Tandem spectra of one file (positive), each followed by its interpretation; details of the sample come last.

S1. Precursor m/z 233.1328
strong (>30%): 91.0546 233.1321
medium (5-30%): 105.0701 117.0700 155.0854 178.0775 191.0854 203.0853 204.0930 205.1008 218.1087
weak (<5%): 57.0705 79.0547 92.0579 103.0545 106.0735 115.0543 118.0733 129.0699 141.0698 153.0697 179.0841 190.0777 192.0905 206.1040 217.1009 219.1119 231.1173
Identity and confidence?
The ion is C18H17+. Estimated probability 1.00. RT 160 s.
Peaks: 233.1321 = precursor; 218.1087 = C17H14+•; 217.1009 = C17H13+; 205.1008 = C16H13+; 204.0930 = C16H12+•; 203.0853 = C16H11+; 191.0854 = C15H11+; 178.0775 = C14H10+•; 155.0854 = C12H11+; 141.0698 = C11H9+; 129.0699 = C10H9+; 117.0700 = C9H9+; 115.0543 = C9H7+; 105.0701 = C8H9+; 91.0546 = C7H7+
Ranked candidates: C=CC=C1c2ccccc2CCc2ccccc21 as [M+H]+: 0.11; OCCC=C1c2ccccc2CCc2ccccc21 as [M+H-H2O]+: 0.03; other: 0.86

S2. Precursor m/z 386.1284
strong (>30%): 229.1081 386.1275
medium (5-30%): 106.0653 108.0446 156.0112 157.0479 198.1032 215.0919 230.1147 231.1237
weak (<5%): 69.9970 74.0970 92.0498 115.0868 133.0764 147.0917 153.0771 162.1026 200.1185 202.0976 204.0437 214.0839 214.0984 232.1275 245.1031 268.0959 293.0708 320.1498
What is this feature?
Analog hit: Sulfapyrazole | Cc1cc(NS(=O)(=O)c2ccc(N)cc2)n(-c2ccccc2)n1 | [M+H]+ | delta +57.0215 | +C2H3NO. Likely C18H19N5O3S, observed as [M+H]+. The scaffold is a hypothesis. RT 162 s.
Peaks: 386.1275 = precursor; 293.0708 = C12H13N4O3S+; 231.1237 = C12H15N4O+; 229.1081 = C12H13N4O+; 215.0919 = C11H11N4O+; 214.0984 = C12H12N3O+; 202.0976 = C11H12N3O+; 156.0112 = C6H6NO2S+; 133.0764 = C8H9N2+; 108.0446 = C6H6NO+; 106.0653 = C7H8N+; 92.0498 = C6H6N+

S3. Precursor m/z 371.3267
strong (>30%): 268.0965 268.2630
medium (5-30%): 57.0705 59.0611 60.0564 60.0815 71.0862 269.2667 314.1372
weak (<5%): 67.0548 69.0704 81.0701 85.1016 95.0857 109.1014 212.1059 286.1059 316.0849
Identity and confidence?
The ion is C21H43N2O3+. Estimated probability 0.98. RT 166 s.
Peaks: 268.2630 = C17H34NO+; 95.0857 = C7H11+; 81.0701 = C6H9+; 71.0862 = C5H11+; 60.0815 = C3H10N+; 59.0611 = C2H7N2+; 57.0705 = C4H9+

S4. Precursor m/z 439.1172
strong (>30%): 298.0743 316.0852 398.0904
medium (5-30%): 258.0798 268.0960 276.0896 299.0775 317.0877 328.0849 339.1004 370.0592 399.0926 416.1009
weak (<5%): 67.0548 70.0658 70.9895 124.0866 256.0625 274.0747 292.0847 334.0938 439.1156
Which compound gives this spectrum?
No confident match or formula. RT 169 s.

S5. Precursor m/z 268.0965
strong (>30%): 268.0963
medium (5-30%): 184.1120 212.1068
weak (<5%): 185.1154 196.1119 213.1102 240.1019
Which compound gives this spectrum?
The ion is C16H14NO3+. Class: Coumarins and derivatives. May be an in-source fragment. Estimated probability 0.99. RT 174 s.
Peaks: 268.0963 = precursor; 212.1068 = C14H14NO+; 184.1120 = C13H14N+

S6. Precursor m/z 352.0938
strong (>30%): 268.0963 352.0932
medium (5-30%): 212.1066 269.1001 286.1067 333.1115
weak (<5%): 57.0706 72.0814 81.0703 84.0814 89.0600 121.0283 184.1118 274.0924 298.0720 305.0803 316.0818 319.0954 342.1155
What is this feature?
Coumarin 314, CCOC(=O)c1cc2cc3c4c(c2oc1=O)CCCN4CCC3; C18H19NO4, [M+K]+. No standard was run. Estimated probability 0.93. RT 180 s.
Peaks: 352.0932 = precursor; 286.1067 = C16H16NO4+ (*OC(=O)c1cc2cc3c4c(c2oc1=O)CCCN4CCC3); 268.0963 = C16H14NO3+ (*C(=O)c1cc2cc3c4c(c2oc1=O)CCCN4CCC3); 212.1066 = C14H14NO+; 184.1118 = C13H14N+
Ranked candidates for C18H19NO4 [M+K]+: Coumarin 314, CCOC(=O)c1cc2cc3c4c(c2oc1=O)CCCN4CCC3: 0.93; other: 0.07

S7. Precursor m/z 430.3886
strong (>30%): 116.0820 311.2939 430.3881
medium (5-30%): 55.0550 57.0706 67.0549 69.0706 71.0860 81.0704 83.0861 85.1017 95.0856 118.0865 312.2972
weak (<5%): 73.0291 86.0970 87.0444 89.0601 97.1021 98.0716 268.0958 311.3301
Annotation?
The ion is C25H52NO4+. Estimated probability 0.93. RT 181 s.
Peaks: 430.3881 = precursor; 311.2939 = C20H39O2+; 95.0856 = C7H11+; 85.1017 = C6H13+; 83.0861 = C6H11+; 81.0704 = C6H9+; 71.0860 = C5H11+; 69.0706 = C5H9+; 67.0549 = C5H7+; 57.0706 = C4H9+; 55.0550 = C4H7+
Ranked candidates for C25H52NO4 [M]+: bis(2-hydroxyethyl)-methyl-(2-octadecanoyloxyethyl)azanium, CCCCCCCCCCCCCCCCCC(=O)OCC[N+](C)(CCO)CCO: 0.36; other: 0.64

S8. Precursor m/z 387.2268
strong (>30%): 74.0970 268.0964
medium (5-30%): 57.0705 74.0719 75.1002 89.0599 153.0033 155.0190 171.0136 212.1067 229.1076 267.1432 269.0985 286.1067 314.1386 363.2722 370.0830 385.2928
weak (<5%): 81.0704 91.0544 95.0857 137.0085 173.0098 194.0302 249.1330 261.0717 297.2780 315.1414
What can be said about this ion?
No annotation. RT 182 s.

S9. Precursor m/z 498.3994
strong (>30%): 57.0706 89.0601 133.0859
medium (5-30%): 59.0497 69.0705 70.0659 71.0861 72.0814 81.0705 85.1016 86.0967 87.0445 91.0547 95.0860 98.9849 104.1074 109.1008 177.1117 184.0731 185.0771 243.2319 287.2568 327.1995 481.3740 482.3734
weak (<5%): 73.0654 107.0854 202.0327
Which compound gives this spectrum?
The ion is C25H56NO8+. Estimated probability 0.99. RT 182 s.
Peaks: 481.3740 = C25H53O8+; 243.2319 = C15H31O2+; 184.0731 = C9H12O4+•; 177.1117 = C8H17O4+; 133.0859 = C6H13O3+; 109.1008 = C8H13+; 107.0854 = C8H11+; 95.0860 = C7H11+; 91.0547 = C7H7+; 89.0601 = C4H9O2+; 87.0445 = C4H7O2+; 85.1016 = C6H13+; 81.0705 = C6H9+; 73.0654 = C4H9O+; 71.0861 = C5H11+; 69.0705 = C5H9+; 59.0497 = C3H7O+; 57.0706 = C4H9+

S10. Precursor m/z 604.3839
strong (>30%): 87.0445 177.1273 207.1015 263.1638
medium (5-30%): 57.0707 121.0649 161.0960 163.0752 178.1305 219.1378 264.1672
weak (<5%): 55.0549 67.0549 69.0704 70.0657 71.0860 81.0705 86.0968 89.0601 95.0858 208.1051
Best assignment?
[M+NH4]+ of C34H50O8: Cc1cc(CCC(=O)OCCOCCOCCOC(=O)CCc2cc(C)c(O)c(C(C)(C)C)c2)cc(C(C)(C)C)c1O, or an isomer much like it. Estimated probability 0.93. RT 184 s.
Peaks: 263.1638 = C16H23O3+; 219.1378 = C14H19O2+; 207.1015 = C12H15O3+; 177.1273 = C12H17O+; 163.0752 = C10H11O2+; 161.0960 = C11H13O+; 121.0649 = C8H9O+; 87.0445 = C4H7O2+; 81.0705 = C6H9+; 67.0549 = C5H7+; 57.0707 = C4H9+
Ranked candidates for C34H50O8 [M+NH4]+: Cc1cc(CCC(=O)OCCOCCOCCOC(=O)CCc2cc(C)c(O)c(C(C)(C)C)c2)cc(C(C)(C)C)c1O: 0.42; other: 0.58

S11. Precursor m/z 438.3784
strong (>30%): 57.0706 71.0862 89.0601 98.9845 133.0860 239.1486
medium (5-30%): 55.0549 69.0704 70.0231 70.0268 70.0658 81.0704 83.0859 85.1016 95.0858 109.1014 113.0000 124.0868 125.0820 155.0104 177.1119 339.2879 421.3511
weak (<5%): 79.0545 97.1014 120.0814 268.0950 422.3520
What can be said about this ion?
Ion C23H52NO6+, likely [M+NH4]+ of C23H48O6; structure open. Estimated probability 0.92. RT 188 s.
Peaks: 239.1486 = C10H23O6+; 109.1014 = C8H13+; 97.1014 = C7H13+; 95.0858 = C7H11+; 85.1016 = C6H13+; 83.0859 = C6H11+; 81.0704 = C6H9+; 79.0545 = C6H7+; 71.0862 = C5H11+; 69.0704 = C5H9+; 57.0706 = C4H9+; 55.0549 = C4H7+
Ranked candidates for C23H48O6 [M+NH4]+: 2-[2-[2-[2-(2-tridecoxyethoxy)ethoxy]ethoxy]ethoxy]ethanol, CCCCCCCCCCCCCOCCOCCOCCOCCOCCO: 0.30; other: 0.70

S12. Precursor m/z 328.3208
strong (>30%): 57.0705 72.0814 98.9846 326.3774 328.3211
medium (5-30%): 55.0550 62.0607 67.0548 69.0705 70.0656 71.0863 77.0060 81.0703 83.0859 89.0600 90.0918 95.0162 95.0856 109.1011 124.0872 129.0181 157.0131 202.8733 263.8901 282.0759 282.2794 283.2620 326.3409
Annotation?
The ion is C20H42NO2+. Class: Fatty Acyls. Estimated probability 0.98. RT 192 s.
Peaks: 328.3211 = precursor; 282.2794 = C18H36NO+; 109.1011 = C8H13+; 95.0856 = C7H11+; 90.0918 = C4H12NO+; 83.0859 = C6H11+; 81.0703 = C6H9+; 72.0814 = C4H10N+; 71.0863 = C5H11+; 70.0656 = C4H8N+; 69.0705 = C5H9+; 67.0548 = C5H7+; 62.0607 = C2H8NO+; 57.0705 = C4H9+; 55.0550 = C4H7+

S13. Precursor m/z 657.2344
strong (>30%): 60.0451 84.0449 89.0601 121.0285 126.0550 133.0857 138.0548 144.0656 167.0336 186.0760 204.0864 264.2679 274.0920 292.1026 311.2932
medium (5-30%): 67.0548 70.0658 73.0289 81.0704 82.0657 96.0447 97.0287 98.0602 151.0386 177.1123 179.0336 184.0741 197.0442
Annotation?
Ion C25H41N2O18+, likely [M+H-H2O]+ of C25H42N2O19; structure open. Class: Organooxygen compounds. Estimated probability 0.96. RT 193 s.
Peaks: 292.1026 = C11H18NO8+; 274.0920 = C11H16NO7+; 264.2679 = C18H34N+; 204.0864 = C8H14NO5+; 197.0442 = C9H9O5+; 186.0760 = C8H12NO4+; 184.0741 = C9H12O4+•; 179.0336 = C9H7O4+; 177.1123 = C8H17O4+; 167.0336 = C8H7O4+; 151.0386 = C8H7O3+; 144.0656 = C6H10NO3+; 138.0548 = C7H8NO2+; 133.0857 = C6H13O3+; 126.0550 = C6H8NO2+; 121.0285 = C7H5O2+; 98.0602 = C5H8NO+; 97.0287 = C5H5O2+; 96.0447 = C5H6NO+; 89.0601 = C4H9O2+; 84.0449 = C4H6NO+; 82.0657 = C5H8N+; 81.0704 = C6H9+; 73.0289 = C3H5O2+; 70.0658 = C4H8N+; 67.0548 = C5H7+; 60.0451 = C2H6NO+
Ranked candidates for C25H42N2O19 [M+H-H2O]+: Adgggg, CC(=O)NC1C(O)CC(OC2C(O)C(CO)OC(OC3C(O)C(CO)OC(O)C3NC(C)=O)C2O)(C(=O)O)OC1C(O)C(O)CO: 0.22; 3-Sialyl-N-acetyllactosamine, CC(=O)NC1OC(CO)C(OC2OC(CO)C(O)C(OC3(C(=O)O)CC(O)C(NC(C)=O)C(C(O)C(O)CO)O3)C2O)C(O)C1O: 0.04; CC(=O)NC1C(O)OC(COC2(C(=O)O)CC(O)C(NC(C)=O)C(C(O)C(O)CO)O2)C(OC2OC(CO)C(O)C(O)C2O)C1O: 0.04; CC(=O)NC1C(O)CC(OC2C(O)C(CO)OC(OC3C(O)C(O)OC(CO)C3O)C2NC(C)=O)(C(=O)O)OC1C(O)C(O)CO: 0.03; other: 0.67

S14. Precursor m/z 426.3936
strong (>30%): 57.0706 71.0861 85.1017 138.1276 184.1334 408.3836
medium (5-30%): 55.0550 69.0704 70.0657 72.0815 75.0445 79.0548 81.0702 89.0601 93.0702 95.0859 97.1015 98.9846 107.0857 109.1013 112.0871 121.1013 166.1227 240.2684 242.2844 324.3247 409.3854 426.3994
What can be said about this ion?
Ion C26H52NO3+, likely [M+H]+ of C26H51NO3; structure open. Estimated probability 0.98. RT 202 s.
Peaks: 426.3994 = precursor; 408.3836 = C26H50NO2+; 242.2844 = C16H36N+; 240.2684 = C16H34N+; 184.1334 = C10H18NO2+; 166.1227 = C10H16NO+; 138.1276 = C9H16N+; 121.1013 = C9H13+; 109.1013 = C8H13+; 107.0857 = C8H11+; 97.1015 = C7H13+; 95.0859 = C7H11+; 93.0702 = C7H9+; 85.1017 = C6H13+; 81.0702 = C6H9+; 79.0548 = C6H7+; 75.0445 = C3H7O2+; 72.0815 = C4H10N+; 71.0861 = C5H11+; 70.0657 = C4H8N+; 69.0704 = C5H9+; 57.0706 = C4H9+; 55.0550 = C4H7+
Ranked candidates for C26H51NO3 [M+H]+: CCCCCCCCCCCCCCCCNC(=O)CCCCCCCCC(=O)O (in silico): 0.15; other: 0.85

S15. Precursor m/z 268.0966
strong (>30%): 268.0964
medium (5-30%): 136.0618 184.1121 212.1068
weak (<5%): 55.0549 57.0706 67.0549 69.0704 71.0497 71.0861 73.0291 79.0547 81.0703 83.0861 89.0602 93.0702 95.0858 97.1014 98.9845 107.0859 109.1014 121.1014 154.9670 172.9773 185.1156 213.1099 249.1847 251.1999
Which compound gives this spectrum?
The ion is C16H14NO3+. May be an in-source fragment. Estimated probability 0.99. RT 206 s.
Peaks: 268.0964 = precursor; 212.1068 = C14H14NO+; 184.1121 = C13H14N+; 93.0702 = C7H9+; 81.0703 = C6H9+; 79.0547 = C6H7+; 73.0291 = C3H5O2+; 71.0497 = C4H7O+; 67.0549 = C5H7+; 55.0549 = C4H7+

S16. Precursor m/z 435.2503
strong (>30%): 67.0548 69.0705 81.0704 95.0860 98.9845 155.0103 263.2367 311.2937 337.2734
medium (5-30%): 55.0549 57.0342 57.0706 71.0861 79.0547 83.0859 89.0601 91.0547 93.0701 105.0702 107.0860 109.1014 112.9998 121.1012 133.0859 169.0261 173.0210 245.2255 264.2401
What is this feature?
Ion C21H40O7P+, likely [M+H]+ of C21H39O7P; structure open. Class: Glycerophospholipids. Estimated probability 0.92. RT 208 s.
Peaks: 337.2734 = C21H37O3+; 311.2937 = C20H39O2+; 263.2367 = C18H31O+; 173.0210 = C3H10O6P+; 169.0261 = C4H10O5P+; 155.0103 = C3H8O5P+; 133.0859 = C6H13O3+; 121.1012 = C9H13+; 112.9998 = CH6O4P+; 109.1014 = C8H13+; 107.0860 = C8H11+; 105.0702 = C8H9+; 98.9845 = H4O4P+; 95.0860 = C7H11+; 93.0701 = C7H9+; 91.0547 = C7H7+; 89.0601 = C4H9O2+; 83.0859 = C6H11+; 81.0704 = C6H9+; 79.0547 = C6H7+; 71.0861 = C5H11+; 69.0705 = C5H9+; 67.0548 = C5H7+; 57.0706 = C4H9+; 57.0342 = C3H5O+; 55.0549 = C4H7+

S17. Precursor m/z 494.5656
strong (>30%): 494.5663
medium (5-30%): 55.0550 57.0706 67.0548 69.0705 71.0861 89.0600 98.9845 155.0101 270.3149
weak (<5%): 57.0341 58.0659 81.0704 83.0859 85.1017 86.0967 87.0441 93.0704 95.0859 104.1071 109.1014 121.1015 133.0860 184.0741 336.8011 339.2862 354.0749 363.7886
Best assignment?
The ion is C34H72N+. Class: Organonitrogen compounds. Estimated probability 0.94. RT 213 s.
Peaks: 494.5663 = precursor; 270.3149 = C18H40N+; 86.0967 = C5H12N+; 85.1017 = C6H13+; 83.0859 = C6H11+; 71.0861 = C5H11+; 69.0705 = C5H9+; 58.0659 = C3H8N+; 57.0706 = C4H9+; 55.0550 = C4H7+

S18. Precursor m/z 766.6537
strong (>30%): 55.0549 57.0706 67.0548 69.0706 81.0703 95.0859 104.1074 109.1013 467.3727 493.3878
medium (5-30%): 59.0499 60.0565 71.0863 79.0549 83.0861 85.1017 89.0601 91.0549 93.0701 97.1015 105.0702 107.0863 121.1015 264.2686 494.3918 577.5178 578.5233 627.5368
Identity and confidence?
The ion is C46H88NO7+. Class: Glycerolipids. Estimated probability 0.96. RT 240 s.
Peaks: 577.5178 = C37H69O4+; 493.3878 = C30H53O5+; 467.3727 = C28H51O5+; 264.2686 = C18H34N+; 121.1015 = C9H13+; 109.1013 = C8H13+; 107.0863 = C8H11+; 105.0702 = C8H9+; 97.1015 = C7H13+; 95.0859 = C7H11+; 93.0701 = C7H9+; 91.0549 = C7H7+; 85.1017 = C6H13+; 83.0861 = C6H11+; 81.0703 = C6H9+; 79.0549 = C6H7+; 71.0863 = C5H11+; 69.0706 = C5H9+; 67.0548 = C5H7+; 59.0499 = C3H7O+; 57.0706 = C4H9+; 55.0549 = C4H7+

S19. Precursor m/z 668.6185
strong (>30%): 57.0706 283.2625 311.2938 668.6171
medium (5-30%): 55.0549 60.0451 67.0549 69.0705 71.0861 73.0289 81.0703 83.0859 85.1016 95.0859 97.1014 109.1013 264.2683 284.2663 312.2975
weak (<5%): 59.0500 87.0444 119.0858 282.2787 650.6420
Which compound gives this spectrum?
Best ion formula, uncertain: C41H82NO5+. RT 244 s.
Peaks: 668.6171 = precursor; 311.2938 = C20H39O2+; 283.2625 = C18H35O2+; 282.2787 = C18H36NO+; 264.2683 = C18H34N+; 109.1013 = C8H13+; 97.1014 = C7H13+; 95.0859 = C7H11+; 85.1016 = C6H13+; 83.0859 = C6H11+; 81.0703 = C6H9+; 73.0289 = C3H5O2+; 71.0861 = C5H11+; 69.0705 = C5H9+; 67.0549 = C5H7+; 57.0706 = C4H9+; 55.0549 = C4H7+

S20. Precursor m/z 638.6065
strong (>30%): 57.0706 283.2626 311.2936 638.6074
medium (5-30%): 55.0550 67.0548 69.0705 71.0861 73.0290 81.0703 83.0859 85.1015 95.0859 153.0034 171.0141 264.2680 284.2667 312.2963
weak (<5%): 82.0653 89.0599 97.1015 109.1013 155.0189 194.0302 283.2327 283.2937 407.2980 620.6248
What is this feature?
The ion is C40H80NO4+. Estimated probability 0.95. RT 252 s.
Peaks: 638.6074 = precursor; 283.2626 = C18H35O2+; 264.2680 = C18H34N+; 97.1015 = C7H13+; 95.0859 = C7H11+; 85.1015 = C6H13+; 83.0859 = C6H11+; 81.0703 = C6H9+; 73.0290 = C3H5O2+; 71.0861 = C5H11+; 69.0705 = C5H9+; 67.0548 = C5H7+; 57.0706 = C4H9+; 55.0550 = C4H7+

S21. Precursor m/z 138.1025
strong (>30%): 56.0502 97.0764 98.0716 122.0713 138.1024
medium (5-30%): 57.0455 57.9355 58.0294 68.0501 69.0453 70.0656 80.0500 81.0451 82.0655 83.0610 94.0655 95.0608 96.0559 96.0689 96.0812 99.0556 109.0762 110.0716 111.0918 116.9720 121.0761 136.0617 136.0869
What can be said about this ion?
The ion is C7H12N3+. Estimated probability 0.99. RT 254 s.
Peaks: 138.1024 = precursor; 122.0713 = C6H8N3+; 121.0761 = C7H9N2+; 111.0918 = C6H11N2+; 110.0716 = C5H8N3+; 109.0762 = C6H9N2+; 98.0716 = C4H8N3+; 97.0764 = C5H9N2+; 96.0812 = C6H10N+; 96.0559 = C4H6N3+; 95.0608 = C5H7N2+; 94.0655 = C6H8N+; 83.0610 = C4H7N2+; 82.0655 = C5H8N+; 81.0451 = C4H5N2+; 80.0500 = C5H6N+; 70.0656 = C4H8N+; 69.0453 = C3H5N2+; 68.0501 = C4H6N+; 57.0455 = C2H5N2+; 56.0502 = C3H6N+

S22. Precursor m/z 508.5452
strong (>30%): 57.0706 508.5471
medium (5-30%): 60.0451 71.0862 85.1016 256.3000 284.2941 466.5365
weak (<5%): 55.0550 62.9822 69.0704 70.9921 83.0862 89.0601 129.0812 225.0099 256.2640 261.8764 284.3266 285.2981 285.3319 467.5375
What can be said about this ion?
Ion C34H70NO+, likely [M+H]+ of C34H69NO; structure open. Estimated probability 0.98. RT 272 s.
Peaks: 508.5471 = precursor; 284.2941 = C18H38NO+; 256.3000 = C17H38N+; 256.2640 = C16H34NO+; 85.1016 = C6H13+; 71.0862 = C5H11+; 69.0704 = C5H9+; 60.0451 = C2H6NO+; 57.0706 = C4H9+; 55.0550 = C4H7+
Ranked candidates for C34H69NO [M+H]+: N,N-dihexadecylacetamide, CCCCCCCCCCCCCCCCN(CCCCCCCCCCCCCCCC)C(C)=O: 0.12; CCCCCCCCCCCCCCCCCCN(CCCCCCCCCCCCCC)C(C)=O (in silico): 0.05; CCCCCCCCCCCCCCCCCCCCCCCCCCCCCCCCNC(C)=O (in silico): 0.03; other: 0.80

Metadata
Organism: Mus musculus
Mass spectrometer: Q Exactive
Run type: standard
Method: C8 column, positive mode, Q Exactive
Study: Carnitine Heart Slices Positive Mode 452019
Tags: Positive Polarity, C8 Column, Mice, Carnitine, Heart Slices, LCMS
